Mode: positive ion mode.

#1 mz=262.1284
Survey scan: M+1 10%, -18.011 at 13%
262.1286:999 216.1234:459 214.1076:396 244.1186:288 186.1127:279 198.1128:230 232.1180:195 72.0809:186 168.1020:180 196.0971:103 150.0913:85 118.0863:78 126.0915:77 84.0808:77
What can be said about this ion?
Ion formula C11H20NO6+; adduct and structure open. Likely class: Carboxylic acids and derivatives. Retention time: 1.4 min. CE 32.
Assigned peaks: 262.1286 precursor | 244.1186 C11H18NO5+ (H2O lost) | 232.1180 C10H18NO5+ (CH2O lost) | 216.1234 C10H18NO4+ (CH2O2 lost) | 214.1076 C10H16NO4+ (CH4O2 lost) | 198.1128 C10H16NO3+ (CH2O2 + H2O lost) | 196.0971 C10H14NO3+ (CH6O3 lost) | 186.1127 C9H16NO3+ (C2H4O3 lost) | 168.1020 C9H14NO2+ (C2H6O4 lost) | 150.0913 C9H12NO+ | 126.0915 C7H12NO+ | 118.0863 C5H12NO2+ | 84.0808 C5H10N+ | 72.0809 C4H10N+

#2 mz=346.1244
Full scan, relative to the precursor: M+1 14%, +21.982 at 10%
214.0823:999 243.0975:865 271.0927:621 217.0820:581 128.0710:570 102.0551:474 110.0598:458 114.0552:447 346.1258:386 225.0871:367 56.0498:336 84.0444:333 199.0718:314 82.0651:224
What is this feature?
Ion formula C13H20N3O8+; adduct and structure open. Retention time: 1.4 min. CE 32.
Assigned peaks: 346.1258 precursor | 271.0927 C11H15N2O6+ (C2H5NO2 lost) | 243.0975 C10H15N2O5+ | 225.0871 C10H13N2O4+ | 217.0820 C8H13N2O5+ | 214.0823 C8H12N3O4+ | 199.0718 C8H11N2O4+ | 128.0710 C6H10NO2+ | 114.0552 C5H8NO2+ | 110.0598 C6H8NO+ | 102.0551 C4H8NO2+ | 84.0444 C4H6NO+ | 82.0651 C5H8N+ | 56.0498 C3H6N+

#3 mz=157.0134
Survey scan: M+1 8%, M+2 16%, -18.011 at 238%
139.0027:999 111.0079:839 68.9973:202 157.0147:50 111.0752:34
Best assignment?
Likely formula C6H4O5 ([M+H]+, ion C6H5O5+). Retention time: 1.4 min. CE 32.
Ranked candidates: 10% 2-hydroxy-6-oxopyran-4-carboxylic acid, O=C(O)c1cc(O)oc(=O)c1 as [M+H]+ | 8% Citric acid, O=C(O)CC(O)(CC(=O)O)C(=O)O as [M+H-2H2O]+ | 7% 4-hydroxy-6-oxopyran-3-carboxylic acid, O=C(O)c1coc(=O)cc1O as [M+H]+ | 75% none of these
Assigned peaks: 157.0147 precursor | 111.0079 C5H3O3+ (CH2O2 lost) | 68.9973 C3HO2+ (C3H4O3 lost)

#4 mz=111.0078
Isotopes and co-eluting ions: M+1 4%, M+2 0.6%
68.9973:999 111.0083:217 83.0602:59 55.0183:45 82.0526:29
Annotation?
Ion formula C5H3O3+; adduct and structure open. Retention time: 1.4 min. CE 32.
Assigned peaks: 111.0083 precursor | 68.9973 C3HO2+ (C2H2O lost) | 55.0183 C3H3O+ (C2O2 lost)

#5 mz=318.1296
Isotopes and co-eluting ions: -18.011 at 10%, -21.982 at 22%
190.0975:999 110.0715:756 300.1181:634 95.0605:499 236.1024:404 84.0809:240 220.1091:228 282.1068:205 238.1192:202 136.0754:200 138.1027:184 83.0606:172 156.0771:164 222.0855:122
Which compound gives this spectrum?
Likely formula C12H19N3O7 ([M+H]+, ion C12H20N3O7+). Likely class: Carboxylic acids and derivatives. Retention time: 1.5 min. CE 32.
Ranked candidates for C12H19N3O7 [M+H]+: 19% <small>D</small>-Fructose-<small>L</small>-histidine, O=C(O)C(Cc1cnc[nH]1)NCC(=O)C(O)C(O)C(O)CO | 12% N-(1-Deoxy-1-fructosyl)histidine, O=C(O)C(Cc1c[nH]cn1)NCC1(O)OC(CO)C(O)C1O | 5% O=C(O)C(Cc1cnc[nH]1)NCC1(O)OCC(O)C(O)C1O | 64% none of these
Assigned peaks: 238.1192 C11H16N3O3+ (CH4O4 lost) | 236.1024 C11H14N3O3+ (CH6O4 lost) | 220.1091 C11H14N3O2+ (CH6O5 lost) | 190.0975 C10H12N3O+ | 156.0771 C6H10N3O2+ | 138.1027 C7H12N3+ | 136.0754 C8H10NO+ | 110.0715 C5H8N3+ | 95.0605 C5H7N2+ | 84.0809 C5H10N+ | 83.0606 C4H7N2+

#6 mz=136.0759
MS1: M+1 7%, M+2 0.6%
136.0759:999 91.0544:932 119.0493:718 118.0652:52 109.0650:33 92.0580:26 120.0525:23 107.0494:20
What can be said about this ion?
Ion formula C8H10NO+; adduct and structure open. Possibly formed in the source. Retention time: 1.5 min. CE 32.
Assigned peaks: 136.0759 precursor | 119.0493 C8H7O+ (NH3 lost) | 118.0652 C8H8N+ (H2O lost) | 91.0544 C7H7+ (CH3NO lost)

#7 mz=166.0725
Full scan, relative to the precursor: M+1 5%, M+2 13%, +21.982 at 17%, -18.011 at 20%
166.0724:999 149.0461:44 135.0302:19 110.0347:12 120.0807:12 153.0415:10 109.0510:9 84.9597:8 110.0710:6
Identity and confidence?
Ion formula C6H8N5O+; adduct and structure open. Likely class: Imidazopyrimidines. Retention time: 1.5 min. CE 32.
Assigned peaks: 166.0724 precursor | 149.0461 C6H5N4O+ (NH3 lost) | 135.0302 C5H3N4O+ (CH5N lost) | 110.0710 C5H8N3+ (CN2O lost) | 110.0347 C4H4N3O+ (C2H4N2 lost) | 109.0510 C4H5N4+ (C2H3NO lost)

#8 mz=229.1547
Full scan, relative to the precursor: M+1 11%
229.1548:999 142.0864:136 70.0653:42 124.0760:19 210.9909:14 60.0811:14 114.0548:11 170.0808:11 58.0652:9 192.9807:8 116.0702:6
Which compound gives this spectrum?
Ion formula C11H21N2O3+; adduct and structure open. Likely class: Carboxylic acids and derivatives. Retention time: 1.5 min. CE 32.
Assigned peaks: 229.1548 precursor | 170.0808 C8H12NO3+ (C3H9N lost) | 142.0864 C7H12NO2+ (C4H9NO lost) | 124.0760 C7H10NO+ | 116.0702 C5H10NO2+ | 114.0548 C5H8NO2+ | 70.0653 C4H8N+ | 60.0811 C3H10N+ | 58.0652 C3H8N+

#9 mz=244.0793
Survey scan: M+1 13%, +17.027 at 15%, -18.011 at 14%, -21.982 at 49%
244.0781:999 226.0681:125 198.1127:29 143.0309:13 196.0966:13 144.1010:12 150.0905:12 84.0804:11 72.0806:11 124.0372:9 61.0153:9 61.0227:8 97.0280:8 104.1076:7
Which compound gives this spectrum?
Likely formula C8H15NO6 ([M+Na]+, ion C8H15NNaO6+). Likely class: Organooxygen compounds. Retention time: 1.5 min. CE 32.
Ranked candidates for C8H15NO6 [M+Na]+: 14% N-acetylglucosamine, CC(=O)NC1C(O)OC(CO)C(O)C1O | 7% N-Acetyl-D-Mannosamine, CC(=O)NC(C=O)C(O)C(O)C(O)CO | 79% none of these
Assigned peaks: 244.0781 precursor | 226.0681 C8H13NNaO5+ (H2O lost) | 143.0309 C4H8NaO4+ | 124.0372 C4H7NNaO2+ | 104.1076 C5H14NO+ | 97.0280 C5H5O2+ | 84.0804 C5H10N+ | 72.0806 C4H10N+

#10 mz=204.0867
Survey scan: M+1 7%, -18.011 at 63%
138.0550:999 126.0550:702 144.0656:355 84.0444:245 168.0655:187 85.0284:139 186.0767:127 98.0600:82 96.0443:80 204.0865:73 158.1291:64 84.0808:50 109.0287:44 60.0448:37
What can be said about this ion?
Ion formula C8H14NO5+; adduct and structure open. Likely class: Organooxygen compounds. Retention time: 1.5 min. CE 32.
Assigned peaks: 204.0865 precursor | 186.0767 C8H12NO4+ (H2O lost) | 168.0655 C8H10NO3+ (2 H2O lost) | 144.0656 C6H10NO3+ (C2H4O2 lost) | 138.0550 C7H8NO2+ (CH6O3 lost) | 126.0550 C6H8NO2+ (C2H6O3 lost) | 109.0287 C6H5O2+ (C2H9NO3 lost) | 98.0600 C5H8NO+ | 96.0443 C5H6NO+ | 85.0284 C4H5O2+ | 84.0808 C5H10N+ | 84.0444 C4H6NO+

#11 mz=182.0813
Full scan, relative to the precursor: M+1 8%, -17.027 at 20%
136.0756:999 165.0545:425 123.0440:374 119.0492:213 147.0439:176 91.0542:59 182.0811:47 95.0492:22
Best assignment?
Putatively Tyrosine (C9H11NO3, [M+H]+): NC(Cc1ccc(O)cc1)C(=O)O. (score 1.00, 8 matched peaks). Retention time: 1.5 min. CE 32.
Assigned peaks: 182.0811 precursor | 165.0545 C9H9O3+ (NH3 lost) | 147.0439 C9H7O2+ (H2O + NH3 lost) | 136.0756 C8H10NO+ (CH2O2 lost) | 123.0440 C7H7O2+ (C2H5NO lost) | 119.0492 C8H7O+ (CH5NO2 lost) | 95.0492 C6H7O+ (C3H5NO2 lost) | 91.0542 C7H7+ (C2H5NO3 lost)

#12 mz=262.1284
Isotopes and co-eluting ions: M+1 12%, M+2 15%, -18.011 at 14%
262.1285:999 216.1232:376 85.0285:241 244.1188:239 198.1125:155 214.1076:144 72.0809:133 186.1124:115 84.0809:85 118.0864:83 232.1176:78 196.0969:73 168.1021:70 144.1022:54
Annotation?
CAR 4:1;O2, C11H19NO6, [M+H]+; acylcarnitine by its class-specific fragments. Retention time: 1.5 min. CE 32.
Assigned peaks: 262.1285 precursor | 244.1188 C11H18NO5+ (H2O lost) | 232.1176 C10H18NO5+ (CH2O lost) | 216.1232 C10H18NO4+ (CH2O2 lost) | 214.1076 C10H16NO4+ (CH4O2 lost) | 198.1125 C10H16NO3+ (CH2O2 + H2O lost) | 196.0969 C10H14NO3+ (CH6O3 lost) | 186.1124 C9H16NO3+ (C2H4O3 lost) | 168.1021 C9H14NO2+ (C2H6O4 lost) | 144.1022 C7H14NO2+ | 118.0864 C5H12NO2+ | 85.0285 C4H5O2+ | 84.0809 C5H10N+ | 72.0809 C4H10N+

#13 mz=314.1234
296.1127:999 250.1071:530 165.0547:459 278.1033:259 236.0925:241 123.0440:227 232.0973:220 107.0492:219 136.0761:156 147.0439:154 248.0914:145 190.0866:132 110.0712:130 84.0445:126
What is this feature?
Likely formula C14H19NO7 ([M+H]+, ion C14H20NO7+). Likely class: Carboxylic acids and derivatives. Retention time: 1.5 min. CE 32.
Assigned peaks: 296.1127 C14H18NO6+ (H2O lost) | 278.1033 C14H16NO5+ (2 H2O lost) | 250.1071 C13H16NO4+ (CH2O2 + H2O lost) | 248.0914 C13H14NO4+ (CH6O3 lost) | 236.0925 C12H14NO4+ (C2H6O3 lost) | 232.0973 C13H14NO3+ (CH6O4 lost) | 190.0866 C11H12NO2+ | 165.0547 C9H9O3+ | 147.0439 C9H7O2+ | 136.0761 C8H10NO+ | 123.0440 C7H7O2+ | 107.0492 C7H7O+ | 84.0445 C4H6NO+

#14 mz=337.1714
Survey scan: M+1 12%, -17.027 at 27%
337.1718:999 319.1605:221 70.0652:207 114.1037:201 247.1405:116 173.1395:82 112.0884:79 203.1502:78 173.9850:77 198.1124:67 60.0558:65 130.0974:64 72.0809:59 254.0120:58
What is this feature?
Likely formula C12H24N4O7 ([M+H]+, ion C12H25N4O7+). Retention time: 1.5 min. CE 32.
Assigned peaks: 337.1718 precursor | 319.1605 C12H23N4O6+ (H2O lost) | 247.1405 C9H19N4O4+ (C3H6O3 lost) | 203.1502 C8H19N4O2+ | 198.1124 C10H16NO3+ | 173.1395 C7H17N4O+ | 130.0974 C5H12N3O+ | 72.0809 C4H10N+ | 70.0652 C4H8N+

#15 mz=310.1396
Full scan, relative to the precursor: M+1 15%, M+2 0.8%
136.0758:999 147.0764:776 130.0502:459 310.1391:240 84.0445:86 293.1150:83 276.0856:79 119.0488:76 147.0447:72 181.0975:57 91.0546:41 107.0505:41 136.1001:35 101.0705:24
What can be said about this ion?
Ion formula C14H20N3O5+; adduct and structure open. Likely class: Carboxylic acids and derivatives. Retention time: 1.5 min. CE 32.
Assigned peaks: 310.1391 precursor | 181.0975 C9H13N2O2+ | 147.0764 C5H11N2O3+ | 147.0447 C9H7O2+ | 136.0758 C8H10NO+ | 130.0502 C5H8NO3+ | 119.0488 C8H7O+ | 91.0546 C7H7+ | 84.0445 C4H6NO+

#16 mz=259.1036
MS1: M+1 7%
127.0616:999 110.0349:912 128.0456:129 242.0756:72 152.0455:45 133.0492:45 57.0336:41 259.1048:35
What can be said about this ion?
C9H14N4O5, seen as [M+H]+. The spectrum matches Acadesine, N=C(O)c1ncn(C2OC(CO)C(O)C2O)c1N (MSI level 2). Compound class: Nucleosides, nucleotides, and analogues > Imidazole ribonucleosides and ribonucleotides. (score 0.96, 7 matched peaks). Retention time: 1.5 min. CE 32.
Assigned peaks: 259.1048 precursor | 152.0455 C6H6N3O2+ | 133.0492 C5H9O4+ from *C1OC(CO)C(O)C1O | 128.0456 C4H6N3O2+ | 127.0616 C4H7N4O+ from *n1cnc(C(=N)O)c1N | 110.0349 C4H4N3O+ | 57.0336 C3H5O+

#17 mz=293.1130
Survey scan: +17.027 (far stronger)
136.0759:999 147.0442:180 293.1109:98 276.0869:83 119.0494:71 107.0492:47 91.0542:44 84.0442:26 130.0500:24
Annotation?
Likely formula C14H16N2O5 ([M+H]+, ion C14H17N2O5+). Retention time: 1.5 min. CE 32.
Ranked candidates: 14% NC(Cc1ccc(O)cc1)C(=O)N1C(=O)CCC1C(=O)O as [M+H]+ (in silico) | 12% tyrosylglutamic acid, NC(Cc1ccc(O)cc1)C(=O)NC(CCC(=O)O)C(=O)O as [M+H-H2O]+ | 74% none of these
Assigned peaks: 293.1109 precursor | 276.0869 C14H14NO5+ (NH3 lost) | 147.0442 C9H7O2+ | 136.0759 C8H10NO+ | 119.0494 C8H7O+ | 107.0492 C7H7O+ | 91.0542 C7H7+

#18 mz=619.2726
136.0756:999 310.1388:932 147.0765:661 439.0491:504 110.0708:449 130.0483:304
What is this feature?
Ion formula C28H39N6O10+; adduct and structure open. Likely class: Carboxylic acids and derivatives. Retention time: 1.5 min. CE 32.
Assigned peaks: 310.1388 C12H18N6O4+• | 147.0765 C5H11N2O3+ | 136.0756 C8H10NO+ | 110.0708 C5H8N3+

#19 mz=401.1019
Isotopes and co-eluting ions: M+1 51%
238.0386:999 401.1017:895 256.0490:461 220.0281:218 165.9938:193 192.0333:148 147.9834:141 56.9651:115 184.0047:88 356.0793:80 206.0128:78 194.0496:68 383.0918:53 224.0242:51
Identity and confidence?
Not annotated. Retention time: 1.6 min. CE 32.

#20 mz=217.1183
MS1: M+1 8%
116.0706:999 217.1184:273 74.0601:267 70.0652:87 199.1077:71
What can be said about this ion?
Putatively H-thr-pro-oh (C9H16N2O4, [M+H]+): O=C(C(N)C(C)O)N1CCCC1C(=O)O. Retention time: 1.6 min. CE 32.
Assigned peaks: 217.1184 precursor | 199.1077 C9H15N2O3+ (H2O lost) | 116.0706 C5H10NO2+ from *N1CCCC1C(=O)O | 74.0601 C3H8NO+ | 70.0652 C4H8N+ pyrrolinium (proline/pyrrolidine immonium)

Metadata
Organism: Homo sapiens
MS platform: Thermo Q Exactive HF-X Orbitrap
Sample metadata: clinical group: low semen quality; material: seminal plasma; birth outcome: Not-live birth; seminal quality: LSQ; chromatography: Reversed phase; Acquity UPLC HSS T3 C18 (100 x 2.1mm, 1.8um)
Data set: Sperm Environmental Epigenetics and Development Study (SEEDS)
